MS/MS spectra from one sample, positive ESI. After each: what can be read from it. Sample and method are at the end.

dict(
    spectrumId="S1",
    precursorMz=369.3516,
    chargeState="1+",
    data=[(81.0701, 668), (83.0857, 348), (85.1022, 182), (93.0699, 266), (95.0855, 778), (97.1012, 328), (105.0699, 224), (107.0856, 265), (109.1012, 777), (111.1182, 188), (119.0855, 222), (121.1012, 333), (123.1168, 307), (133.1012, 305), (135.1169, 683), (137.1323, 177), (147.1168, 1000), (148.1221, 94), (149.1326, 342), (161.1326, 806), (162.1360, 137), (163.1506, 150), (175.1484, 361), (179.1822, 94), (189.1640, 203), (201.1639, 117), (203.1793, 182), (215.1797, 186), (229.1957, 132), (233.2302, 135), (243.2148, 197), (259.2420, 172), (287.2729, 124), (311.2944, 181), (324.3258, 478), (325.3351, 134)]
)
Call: No annotation. Elutes at 8.9 min.

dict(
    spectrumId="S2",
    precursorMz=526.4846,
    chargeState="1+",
    data=[(79.0544, 112, "C6H7+"), (81.0700, 436, "C6H9+"), (83.0857, 241, "C6H11+"), (85.1013, 132, "C6H13+"), (93.0699, 206, "C7H9+"), (95.0855, 441, "C7H11+"), (97.1012, 195, "C7H13+"), (107.0855, 170, "C8H11+"), (109.1012, 259, "C8H13+"), (111.0817, 78), (121.1011, 281), (123.1168, 142), (135.1167, 301), (137.1328, 88, "C10H17+"), (149.1326, 118), (219.2112, 138, "C16H27+"), (236.2373, 203, "C16H30N+"), (237.2209, 231, "C16H29O+"), (250.2525, 74, "C17H32N+"), (254.2475, 262, "C16H32NO+"), (262.2524, 142, "C18H32N+"), (264.2682, 250, "C18H34N+"), (268.2628, 76, "C17H34NO+"), (272.2579, 209, "C16H34NO2+"), (280.2627, 142, "C18H34NO+"), (282.2786, 285, "C18H36NO+"), (297.2414, 165, "C18H33O3+"), (298.2734, 182, "C18H36NO2+"), (299.2627, 207), (300.2889, 237, "C18H38NO2+"), (318.2991, 86, "C18H40NO3+"), (447.3469, 109), (490.4619, 182, "C32H60NO2+ (2 H2O lost)"), (493.3875, 93), (508.4724, 1000, "C32H62NO3+ (H2O lost)"), (509.4761, 509)]
)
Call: The ion is C32H64NO4+. (p = 0.96). Elutes at 8.7 min.

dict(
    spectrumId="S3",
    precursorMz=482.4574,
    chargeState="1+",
    data=[(81.0700, 47, "C6H9+"), (82.0652, 92, "C5H8N+"), (93.0698, 30), (95.0855, 44, "C7H11+"), (109.1012, 35), (224.2373, 101, "C15H30N+"), (236.2372, 989, "C16H30N+"), (237.2406, 195), (250.2527, 124, "C17H32N+"), (252.2684, 94, "C17H34N+"), (254.2476, 112, "C16H32NO+"), (264.2682, 1000, "C18H34N+"), (265.2715, 219), (282.2786, 96, "C18H36NO+"), (464.4455, 92, "C30H58NO2+ (H2O lost)"), (465.4493, 41)]
)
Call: Level 3: Cer 30:1;O2 | C30H59NO3 | [M+H]+. Sum composition; the individual chains are not resolved. Elutes at 8.8 min.

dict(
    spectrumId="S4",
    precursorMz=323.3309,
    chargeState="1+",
    data=[(81.0701, 788, "C6H9+"), (82.0734, 58), (83.0857, 813, "C6H11+"), (84.0889, 60), (85.0649, 72, "C5H9O+"), (85.1013, 246, "C6H13+"), (93.0700, 105, "C7H9+"), (95.0856, 945, "C7H11+"), (96.0888, 89), (97.0649, 73, "C6H9O+"), (97.1012, 1000, "C7H13+"), (98.1045, 75), (107.0857, 87, "C8H11+"), (109.1012, 639, "C8H13+"), (110.1044, 62), (111.0804, 65, "C7H11O+"), (111.1168, 470, "C8H15+"), (121.1012, 172), (123.1168, 322), (125.0961, 72, "C8H13O+ (C14H30 lost)"), (125.1325, 150, "C9H17+ (C13H26O lost)"), (135.1168, 174), (137.1325, 148, "C10H17+ (C12H26O lost)"), (139.1119, 81, "C9H15O+ (C13H28 lost)"), (149.1327, 162), (151.1483, 89, "C11H19+ (C11H24O lost)"), (153.1275, 86, "C10H17O+ (C12H26 lost)"), (163.1481, 97, "C12H19+ (C10H24O lost)"), (165.1640, 61, "C12H21+ (C10H22O lost)"), (167.1435, 54, "C11H19O+ (C11H24 lost)"), (177.1637, 81, "C13H21+ (C9H22O lost)"), (181.1588, 53, "C12H21O+ (C10H22 lost)"), (247.2420, 249), (265.2523, 214, "C18H33O+ (C4H10 lost)"), (284.2953, 56), (323.3301, 82, "C22H43O+ precursor")]
)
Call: Ion formula probably C22H43O+. (p = 0.85). Elutes at 8.7 min.

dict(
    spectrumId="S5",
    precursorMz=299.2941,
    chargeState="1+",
    data=[(79.0543, 54, "C6H7+"), (81.0700, 355, "C6H9+"), (83.0857, 363, "C6H11+"), (85.1013, 300, "C6H13+"), (89.0598, 87), (93.0700, 115, "C7H9+"), (95.0855, 417, "C7H11+"), (97.0649, 87, "C6H9O+"), (97.1012, 313, "C7H13+"), (98.1046, 60), (103.0753, 325, "C5H11O2+ (C14H28 lost)"), (107.0856, 146, "C8H11+ (C11H28O2 lost)"), (109.1012, 326, "C8H13+ (C11H26O2 lost)"), (111.0804, 73, "C7H11O+ (C12H28O lost)"), (111.1170, 118, "C8H15+ (C11H24O2 lost)"), (117.0910, 165, "C6H13O2+ (C13H26 lost)"), (121.1012, 240), (123.1168, 139), (125.0961, 68, "C8H13O+ (C11H26O lost)"), (131.1066, 59, "C7H15O2+ (C12H24 lost)"), (133.1010, 52), (135.1167, 217), (137.1326, 66, "C10H17+ (C9H22O2 lost)"), (139.1116, 51, "C9H15O+ (C10H24O lost)"), (147.1166, 60), (149.1326, 142), (153.1277, 53, "C10H17O+ (C9H22O lost)"), (161.1348, 54), (163.1505, 73), (189.1637, 53), (191.1795, 165), (209.1907, 87), (245.2267, 49), (257.2470, 183, "C16H33O2+ (C3H6 lost)"), (258.2506, 86), (299.2951, 1000, "C19H39O2+ precursor")]
)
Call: The ion is C19H39O2+. Class: Fatty Acyls. (p = 1.00). Elutes at 8.9 min.

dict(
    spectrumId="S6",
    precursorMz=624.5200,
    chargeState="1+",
    data=[(79.0543, 127, "C6H7+"), (81.0701, 529, "C6H9+"), (83.0857, 283, "C6H11+"), (85.0762, 156), (85.1012, 93, "C6H13+"), (91.0542, 84, "C7H7+"), (93.0700, 222, "C7H9+"), (95.0855, 569, "C7H11+"), (97.1012, 262, "C7H13+"), (99.0805, 126, "C6H11O+"), (105.0700, 85, "C8H9+"), (107.0856, 172, "C8H11+"), (109.1012, 330, "C8H13+"), (111.0805, 103, "C7H11O+"), (111.1169, 101, "C8H15+"), (119.0857, 96, "C9H11+"), (121.1011, 298), (123.1169, 184), (127.1118, 116, "C8H15O+"), (133.1013, 122, "C10H13+"), (135.1168, 254), (147.1169, 181, "C11H15+"), (149.1323, 128), (261.2209, 93, "C18H29O+"), (279.2313, 150, "C18H31O2+"), (283.2307, 214, "C20H29N+•"), (285.2465, 112, "C20H31N+•"), (311.2576, 1000, "C19H35O3+"), (312.2610, 207), (327.2527, 236, "C19H35O4+"), (337.2733, 530, "C21H37O3+"), (338.2775, 113), (353.2688, 274, "C21H37O4+"), (447.3463, 125), (589.4831, 675, "C37H65O5+ (H2O + NH3 lost)"), (590.4857, 366)]
)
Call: The ion is C37H70NO6+. (p = 0.99). Elutes at 9.0 min.

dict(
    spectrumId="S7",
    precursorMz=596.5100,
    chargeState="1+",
    data=[(81.0700, 41, "C6H9+"), (83.0857, 62, "C6H11+"), (85.1013, 184, "C6H13+"), (87.0441, 33), (89.0598, 1000), (90.0630, 37), (95.0856, 36), (97.1013, 84, "C7H13+"), (111.1169, 52, "C8H15+"), (117.0911, 49, "C6H13O2+"), (133.0860, 565), (134.0892, 36), (177.1123, 173), (283.2620, 83, "C18H35O2+"), (327.2008, 83, "C14H31O8+"), (340.3578, 89), (447.3470, 64), (579.4856, 95, "C32H67O8+ (NH3 lost)"), (580.4868, 43)]
)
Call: Ion C32H70NO8+, likely [M+NH4]+ of C32H66O8; structure open. (p = 0.95). Elutes at 8.6 min.
Structure candidates for C32H66O8 [M+NH4]+, most likely first: CCCCCCCCCCCCCCCCCCOCCOCCOCCOCCOCCOCCOCCO (0.51); something else (0.49)

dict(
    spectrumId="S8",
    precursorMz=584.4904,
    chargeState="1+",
    data=[(79.0545, 114, "C6H7+"), (81.0700, 593, "C6H9+"), (83.0857, 317, "C6H11+"), (85.1012, 174, "C6H13+"), (93.0699, 214, "C7H9+"), (95.0855, 702, "C7H11+"), (97.1013, 340, "C7H13+"), (99.0804, 151, "C6H11O+"), (107.0854, 201, "C8H11+"), (109.1012, 552, "C8H13+"), (111.0805, 172, "C7H11O+"), (111.1170, 151, "C8H15+"), (113.0961, 106, "C7H13O+"), (121.1011, 486), (123.1169, 349), (133.1010, 143, "C10H13+"), (135.1167, 348), (137.1324, 155, "C10H17+"), (149.1327, 177), (271.2261, 279, "C16H31O3+"), (283.2273, 158, "C17H31O3+"), (285.2415, 444, "C17H33O3+"), (297.2417, 1000, "C18H33O3+"), (298.2454, 138), (299.2573, 861, "C18H35O3+"), (300.2606, 157), (311.2569, 778, "C19H35O3+"), (312.2599, 143), (313.2395, 216, "C21H31NO+•"), (325.2400, 128), (327.2527, 228, "C19H35O4+"), (447.3482, 120), (533.4561, 312), (549.4508, 892, "C34H61O5+ (H2O + NH3 lost)"), (550.4553, 410), (551.4623, 113)]
)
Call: The ion is C34H66NO6+. (p = 0.98). Elutes at 8.9 min.

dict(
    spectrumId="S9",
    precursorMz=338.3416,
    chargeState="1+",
    data=[(79.0544, 56), (81.0701, 367, "C6H9+"), (83.0857, 891, "C6H11+"), (84.0889, 57), (85.1013, 261, "C6H13+"), (86.0601, 86, "C4H8NO+"), (93.0700, 134, "C7H9+"), (95.0856, 396, "C7H11+"), (97.0649, 148, "C6H9O+"), (97.1012, 1000, "C7H13+"), (98.1046, 78), (100.0757, 165, "C5H10NO+"), (107.0855, 151, "C8H11+"), (109.1012, 261, "C8H13+"), (111.0805, 157, "C7H11O+"), (111.1168, 500, "C8H15+"), (114.0914, 182, "C6H12NO+"), (121.1012, 256), (123.1168, 138), (125.0962, 118, "C8H13O+"), (125.1325, 163, "C9H17+"), (128.1070, 124, "C7H14NO+"), (135.1168, 286), (137.1324, 69, "C10H17+"), (139.1118, 89, "C9H15O+ (C13H29N lost)"), (142.1226, 73, "C8H16NO+ (C14H28 lost)"), (149.1326, 217), (153.1276, 65, "C10H17O+ (C12H27N lost)"), (156.1385, 50, "C9H18NO+ (C13H26 lost)"), (163.1481, 129, "C12H19+ (C10H25NO lost)"), (177.1640, 70, "C13H21+ (C9H23NO lost)"), (303.3041, 270, "C22H39+ (H2O + NH3 lost)"), (304.3073, 85), (321.3151, 336, "C22H41O+ (NH3 lost)"), (322.3181, 106), (338.3416, 828, "C22H44NO+ precursor")]
)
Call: [M+H]+ of FA 22:1 amide, C22H43NO; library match, given at the level the spectrum supports. Double-bond position and branching are not determined. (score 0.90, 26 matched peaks). Elutes at 8.8 min.

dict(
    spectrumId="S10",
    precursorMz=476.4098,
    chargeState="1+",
    data=[(79.0544, 151, "C6H7+"), (81.0701, 973, "C6H9+"), (83.0857, 233, "C6H11+"), (85.0649, 89, "C5H9O+"), (91.0542, 93, "C7H7+"), (93.0699, 378, "C7H9+"), (95.0856, 1000, "C7H11+"), (97.1012, 101, "C7H13+"), (99.0805, 89, "C6H11O+"), (105.0699, 194, "C8H9+"), (107.0855, 540, "C8H11+"), (109.1012, 681, "C8H13+"), (119.0855, 265, "C9H11+"), (121.1011, 456), (123.1168, 313), (125.0961, 109, "C8H13O+"), (133.1012, 225, "C10H13+"), (135.1168, 324), (137.1326, 135, "C10H17+"), (145.1011, 114, "C11H13+"), (147.1169, 241, "C11H15+"), (149.1326, 302), (159.1017, 104, "C8H15O3+"), (159.1168, 146, "C12H15+"), (161.1326, 216, "C12H17+"), (163.1481, 156, "C12H19+"), (169.1223, 124, "C10H17O2+"), (173.1323, 99, "C13H17+"), (175.1483, 167, "C13H19+"), (177.1639, 104, "C13H21+"), (187.1480, 105, "C14H19+"), (189.1638, 106, "C14H21+"), (203.1794, 109, "C15H23+"), (250.2528, 434, "C17H32N+"), (251.2562, 89), (447.3465, 164)]
)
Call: The ion is C30H54NO3+. (p = 0.99). Elutes at 8.7 min.

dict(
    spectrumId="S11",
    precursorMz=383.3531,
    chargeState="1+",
    data=[(81.0701, 57, "C6H9+"), (85.0649, 182, "C5H9O+"), (95.0856, 47, "C7H11+"), (100.1121, 31), (107.0855, 32), (109.1012, 81, "C8H13+"), (113.0596, 34), (123.1168, 38), (127.0754, 45, "C7H11O2+"), (141.1274, 1000, "C9H17O+"), (142.1308, 109), (151.1119, 40), (169.1224, 655, "C10H17O2+"), (170.1258, 90)]
)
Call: Ion C24H47O3+, likely [M+H]+ of C24H46O3; structure open. (p = 0.94). Elutes at 8.8 min.

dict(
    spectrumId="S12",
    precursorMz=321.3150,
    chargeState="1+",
    data=[(79.0543, 69, "C6H7+"), (81.0700, 498, "C6H9+"), (83.0857, 532, "C6H11+"), (85.0657, 48, "C5H9O+"), (85.1013, 100, "C6H13+"), (93.0699, 130, "C7H9+"), (95.0613, 41), (95.0855, 634, "C7H11+"), (96.0888, 56), (97.0657, 43, "C6H9O+"), (97.1012, 518, "C7H13+"), (99.0813, 44, "C6H11O+"), (107.0855, 119, "C8H11+"), (109.1012, 449, "C8H13+"), (110.1059, 40), (111.0817, 49), (111.1168, 243, "C8H15+"), (121.1013, 245), (123.1168, 215), (125.1327, 83, "C9H17+ (C13H24O lost)"), (133.1026, 47), (135.1169, 241), (137.1324, 93, "C10H17+ (C12H24O lost)"), (149.1326, 141), (151.1499, 44), (161.1348, 40), (163.1478, 69, "C12H19+ (C10H22O lost)"), (182.1197, 39), (194.1933, 39), (222.2257, 59), (245.2259, 67), (263.2373, 87, "C18H31O+ (C4H10 lost)"), (281.2513, 40), (303.3040, 231, "C22H39+ (H2O lost)"), (304.3092, 79), (321.3148, 1000, "C22H41O+ precursor")]
)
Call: The ion is C22H41O+. (p = 1.00). Elutes at 8.6 min.

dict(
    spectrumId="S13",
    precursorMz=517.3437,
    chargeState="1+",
    data=[(81.0700, 105, "C6H9+"), (95.0865, 135, "C7H11+"), (97.1023, 32), (107.0868, 40), (109.1012, 87, "C8H13+"), (121.1011, 42), (135.1172, 34), (137.1328, 42, "C10H17+"), (182.1539, 78), (199.1839, 33), (251.0467, 542, "C12H12O4P+"), (252.0496, 87), (285.2417, 183), (286.2456, 71), (307.1088, 629, "C16H20O4P+"), (308.1122, 117), (313.2730, 63), (363.1722, 1000, "C20H28O4P+ (C11H22 lost)"), (364.1756, 243), (365.1783, 48), (419.2347, 397, "C24H36O4P+ (C7H14 lost)"), (420.2377, 116), (447.3477, 47), (475.2962, 82, "C28H44O4P+ (C3H6 lost)"), (476.3000, 34)]
)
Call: Ion C31H50O4P+, likely [M+H]+ of C31H49O4P; structure open. (p = 0.91). Elutes at 8.8 min.
Structure candidates for C31H49O4P [M+H]+, most likely first: CC(C)OP(=O)(Oc1ccc(C(C)(C)C)cc1C(C)(C)C)Oc1ccc(C(C)(C)C)cc1C(C)(C)C (in silico) (0.14); CCCOP(=O)(Oc1ccc(C(C)(C)C)cc1C(C)(C)C)Oc1ccc(C(C)(C)C)cc1C(C)(C)C (in silico) (0.06); something else (0.80)

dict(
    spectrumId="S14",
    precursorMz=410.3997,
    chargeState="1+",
    data=[(79.0551, 32, "C6H7+"), (81.0700, 215, "C6H9+"), (83.0857, 263, "C6H11+"), (85.1013, 70, "C6H13+"), (93.0702, 61, "C7H9+"), (95.0856, 265, "C7H11+"), (96.0899, 37), (97.0659, 35), (97.1012, 224, "C7H13+"), (105.0699, 279, "C8H9+"), (107.0866, 59), (109.1013, 150, "C8H13+"), (111.1169, 82, "C8H15+"), (121.1013, 113), (123.1168, 75), (125.0972, 28), (125.1335, 15, "C9H17+"), (135.1169, 77), (137.1335, 15, "C10H17+"), (139.1128, 14), (148.1139, 27), (149.1327, 59), (151.1497, 14), (153.1288, 16), (174.0915, 130), (191.1796, 61, "C14H23+"), (203.1823, 13), (209.1932, 38), (254.2517, 36), (313.2770, 14), (331.3384, 22), (349.3472, 56, "C24H45O+ (C2H7NO lost)"), (392.3890, 230, "C26H50NO+ (H2O lost)"), (393.3819, 215), (394.3764, 69), (410.3994, 1000, "C26H52NO2+ precursor")]
)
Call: Ion formula probably C26H52NO2+. (p = 0.70). Elutes at 8.7 min.

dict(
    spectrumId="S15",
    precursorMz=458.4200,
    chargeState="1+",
    data=[(79.0545, 43, "C6H7+"), (81.0701, 282, "C6H9+"), (83.0856, 61, "C6H11+"), (85.1014, 47, "C6H13+"), (93.0700, 88, "C7H9+"), (95.0855, 245, "C7H11+"), (97.1014, 49, "C7H13+"), (98.0965, 245, "C6H12N+"), (105.0700, 62, "C8H9+"), (107.0855, 154, "C8H11+"), (109.1012, 225, "C8H13+"), (111.1169, 36), (116.1069, 95, "C6H14NO+"), (119.0856, 113, "C9H11+"), (121.1012, 137), (123.1168, 111), (133.1012, 80, "C10H13+"), (135.1169, 124), (137.1327, 54, "C10H17+"), (145.1010, 44, "C11H13+"), (147.1169, 103, "C11H15+"), (149.1325, 81), (156.1384, 306, "C9H18NO+"), (159.1167, 58, "C12H15+"), (161.1324, 51, "C12H17+"), (173.1322, 37), (174.1489, 1000, "C9H20NO2+"), (175.1517, 128), (187.1478, 40), (189.1638, 51, "C14H21+"), (191.1793, 36), (201.1634, 37), (325.3099, 411, "C21H41O2+ (C6H15NO2 lost)"), (326.3128, 108), (447.3462, 46), (458.4209, 773, "C27H56NO4+ precursor")]
)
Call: Ion C27H56NO4+, likely [M+H]+ of C27H55NO4; structure open. Class: Fatty Acyls. (p = 0.94). Elutes at 8.6 min.

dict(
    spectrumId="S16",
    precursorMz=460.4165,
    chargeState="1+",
    data=[(79.0544, 93, "C6H7+"), (81.0700, 1000, "C6H9+"), (82.0733, 68), (83.0856, 134, "C6H11+"), (93.0699, 226, "C7H9+"), (95.0855, 793, "C7H11+"), (96.0888, 61), (97.1011, 102, "C7H13+"), (105.0699, 147, "C8H9+"), (107.0855, 365, "C8H11+"), (109.1012, 712, "C8H13+"), (110.1046, 63), (111.0805, 46, "C7H11O+"), (111.1170, 55, "C8H15+"), (119.0855, 204, "C9H11+"), (121.1011, 367), (123.1168, 458), (133.1012, 201, "C10H13+"), (135.1168, 305), (137.1325, 280, "C10H17+"), (145.1012, 93, "C11H13+"), (147.1168, 189, "C11H15+"), (149.1326, 263), (151.1118, 88, "C10H15O+"), (159.1169, 87, "C12H15+"), (161.1324, 157, "C12H17+"), (163.1481, 145, "C12H19+"), (173.1327, 69, "C13H17+"), (175.1483, 111, "C13H19+"), (177.1638, 131, "C13H21+"), (187.1481, 65, "C14H19+"), (189.1636, 135, "C14H21+"), (191.1791, 65, "C14H23+"), (201.1633, 62, "C15H21+"), (203.1796, 82, "C15H23+"), (447.3471, 116)]
)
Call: Ion C30H54NO2+, likely [M+NH4]+ of C30H50O2; structure open. (p = 0.94). Elutes at 8.7 min.
Structure candidates for C30H50O2 [M+NH4]+, most likely first: diepoxysqualene, CC(=CCCC=C(C)CCC=C(C)CCC1OC1(C)C)CCC=C(C)CCC1OC1(C)C (0.20); CC(=CCCC=C(C)CCC1OC1(C)C)CCC=C(C)CCC=C(C)CCC1OC1(C)C (0.03); something else (0.77)

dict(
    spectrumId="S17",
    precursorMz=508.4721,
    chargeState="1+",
    data=[(79.0543, 30), (81.0701, 110, "C6H9+"), (82.0652, 68, "C5H8N+"), (83.0857, 48, "C6H11+"), (93.0698, 61, "C7H9+"), (95.0855, 114, "C7H11+"), (97.1012, 36), (107.0855, 60, "C8H11+"), (109.1012, 88, "C8H13+"), (121.1010, 67), (123.1168, 38), (135.1168, 63), (191.1546, 33), (203.1544, 161), (236.2373, 280, "C16H30N+"), (237.1457, 101), (237.2408, 58), (250.2528, 182, "C17H32N+"), (251.2558, 48), (252.2682, 38), (254.2474, 34), (262.2526, 1000, "C18H32N+"), (263.2562, 221), (264.2683, 487, "C18H34N+"), (265.2719, 111), (280.2632, 107, "C18H34NO+"), (281.2672, 31), (282.2785, 63, "C18H36NO+"), (409.3210, 37), (447.3473, 39), (469.3248, 31), (475.4039, 57), (477.3840, 77), (490.4618, 105, "C32H60NO2+ (H2O lost)"), (491.3990, 62), (491.4664, 43)]
)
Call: Level 3: Cer 32:2;O2 | C32H61NO3 | [M+H]+. Elutes at 8.9 min.

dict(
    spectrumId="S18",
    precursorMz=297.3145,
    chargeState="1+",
    data=[(81.0701, 83, "C6H9+"), (83.0857, 808, "C6H11+"), (84.0889, 57), (85.1013, 251, "C6H13+"), (95.0855, 77, "C7H11+"), (97.1012, 1000, "C7H13+"), (98.1045, 85), (109.1012, 44, "C8H13+ (C12H28O lost)"), (111.1168, 481, "C8H15+ (C12H26O lost)"), (112.1202, 46), (121.1011, 35), (125.1325, 129, "C9H17+ (C11H24O lost)"), (135.1169, 41)]
)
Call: Ion formula probably C20H41O+. (p = 0.78). Elutes at 8.7 min.

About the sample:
Organisms in the study include: Homo sapiens, Propionibacterium acnes
Acquired on: Q Exactive
Preparation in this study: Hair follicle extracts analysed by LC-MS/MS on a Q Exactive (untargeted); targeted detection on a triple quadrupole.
Material: hair follicle extract
Dataset: hair follicles propimycin detection
Repository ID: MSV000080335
